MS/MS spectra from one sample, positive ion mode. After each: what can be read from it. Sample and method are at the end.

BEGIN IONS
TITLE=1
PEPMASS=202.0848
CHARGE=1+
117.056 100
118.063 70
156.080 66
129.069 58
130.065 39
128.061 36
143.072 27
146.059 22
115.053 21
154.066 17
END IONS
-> Composition C12H12NO2+; not identified further. Class: Indoles and derivatives. (p = 0.99). Retention 2.6 min.
Assigned peaks: 115.053 C9H7+ (loss of C3H5NO2); 118.063 C8H8N+ (loss of C4H4O2); 129.069 C10H9+ (loss of C2H3NO2); 130.065 C9H8N+ (loss of C3H4O2); 146.059 C9H8NO+ (loss of C3H4O); 154.066 C11H8N+ (loss of CH4O2); 156.080 C11H10N+ (loss of CH2O2)

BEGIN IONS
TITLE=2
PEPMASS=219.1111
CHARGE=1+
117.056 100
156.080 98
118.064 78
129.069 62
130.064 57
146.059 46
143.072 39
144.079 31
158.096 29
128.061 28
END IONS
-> Likely formula C12H14N2O2 ([M+H]+, ion C12H15N2O2+). (p = 0.72). Retention 2.6 min.
Assigned peaks: 118.064 C8H8N+; 129.069 C10H9+ (loss of C2H6N2O2); 130.064 C9H8N+ (loss of C3H7NO2); 144.079 C10H10N+ (loss of C2H5NO2); 146.059 C9H8NO+ (loss of C3H7NO); 156.080 C11H10N+ (loss of CH5NO2); 158.096 C11H12N+ (loss of CH3NO2)

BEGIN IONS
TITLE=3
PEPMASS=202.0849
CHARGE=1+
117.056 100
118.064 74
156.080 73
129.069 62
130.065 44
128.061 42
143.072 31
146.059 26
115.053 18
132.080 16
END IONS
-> Composition C12H12NO2+; not identified further. Class: Indoles and derivatives. (p = 0.99). Retention 2.7 min.
Assigned peaks: 115.053 C9H7+ (loss of C3H5NO2); 118.064 C8H8N+ (loss of C4H4O2); 129.069 C10H9+ (loss of C2H3NO2); 130.065 C9H8N+ (loss of C3H4O2); 132.080 C9H10N+ (loss of C3H2O2); 146.059 C9H8NO+ (loss of C3H4O); 156.080 C11H10N+ (loss of CH2O2)

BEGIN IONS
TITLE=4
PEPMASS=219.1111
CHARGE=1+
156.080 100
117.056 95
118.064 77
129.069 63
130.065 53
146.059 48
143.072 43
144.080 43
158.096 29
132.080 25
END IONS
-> Likely formula C12H14N2O2 ([M+H]+, ion C12H15N2O2+). Class: Indoles and derivatives. (p = 0.75). Retention 2.7 min.
Assigned peaks: 118.064 C8H8N+; 129.069 C10H9+ (loss of C2H6N2O2); 130.065 C9H8N+ (loss of C3H7NO2); 132.080 C9H10N+ (loss of C3H5NO2); 144.080 C10H10N+ (loss of C2H5NO2); 146.059 C9H8NO+ (loss of C3H7NO); 156.080 C11H10N+ (loss of CH5NO2); 158.096 C11H12N+ (loss of CH3NO2)

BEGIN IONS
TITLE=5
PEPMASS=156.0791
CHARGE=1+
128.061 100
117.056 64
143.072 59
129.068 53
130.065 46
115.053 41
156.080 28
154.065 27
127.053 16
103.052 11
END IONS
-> Best ion formula, uncertain: C11H10N+. (p = 0.83). Retention 2.7 min.
Assigned peaks: 103.052 C8H7+ (loss of C3H3N); 115.053 C9H7+ (loss of C2H3N); 127.053 C10H7+ (loss of CH3N); 129.068 C10H9+ (loss of HCN); 130.065 C9H8N+ (loss of C2H2); 156.080 C11H10N+ precursor

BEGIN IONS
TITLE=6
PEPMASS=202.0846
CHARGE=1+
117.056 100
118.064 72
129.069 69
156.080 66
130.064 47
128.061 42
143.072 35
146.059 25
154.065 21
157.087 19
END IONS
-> Composition C12H12NO2+; not identified further. Class: Indoles and derivatives. (p = 0.99). Retention 2.8 min.
Assigned peaks: 118.064 C8H8N+ (loss of C4H4O2); 129.069 C10H9+ (loss of C2H3NO2); 130.064 C9H8N+ (loss of C3H4O2); 146.059 C9H8NO+ (loss of C3H4O); 154.065 C11H8N+ (loss of CH4O2); 156.080 C11H10N+ (loss of CH2O2)

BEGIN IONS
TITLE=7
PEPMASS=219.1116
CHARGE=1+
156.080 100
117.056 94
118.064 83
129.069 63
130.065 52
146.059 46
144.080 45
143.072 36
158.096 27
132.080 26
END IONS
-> Likely formula C12H14N2O2 ([M+H]+, ion C12H15N2O2+). Class: Indoles and derivatives. (p = 0.75). Retention 2.8 min.
Assigned peaks: 118.064 C8H8N+; 129.069 C10H9+ (loss of C2H6N2O2); 130.065 C9H8N+ (loss of C3H7NO2); 132.080 C9H10N+ (loss of C3H5NO2); 144.080 C10H10N+ (loss of C2H5NO2); 146.059 C9H8NO+ (loss of C3H7NO); 156.080 C11H10N+ (loss of CH5NO2); 158.096 C11H12N+ (loss of CH3NO2)

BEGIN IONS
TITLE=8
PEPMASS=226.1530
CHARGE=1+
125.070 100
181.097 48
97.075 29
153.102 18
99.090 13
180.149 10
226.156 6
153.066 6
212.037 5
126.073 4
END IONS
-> Best ion formula, uncertain: C11H20N3O2+. (p = 0.54). Retention 2.8 min.
Assigned peaks: 97.075 C5H9N2+; 99.090 C5H11N2+; 125.070 C6H9N2O+; 153.066 C7H9N2O2+ (loss of C4H11N); 153.102 C8H13N2O+ (loss of C3H7NO); 180.149 C10H18N3+ (loss of CH2O2); 181.097 C9H13N2O2+ (loss of C2H7N); 226.156 C11H20N3O2+ precursor

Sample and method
Species: Photorhabdus or Xenorhabdus
Mass spectrometer: impact
Study design: A screen of 114 Photorhabdus and Xenorhabdus strains from Thailand, each extracted with methanol after growth in two different media. The aim is to profile the secondary metabolites of the strains.
Preparation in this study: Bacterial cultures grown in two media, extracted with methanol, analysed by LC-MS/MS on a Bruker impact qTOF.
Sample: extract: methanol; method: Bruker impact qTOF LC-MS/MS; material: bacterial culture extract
Title: PhotoXeno Thai screen
MassIVE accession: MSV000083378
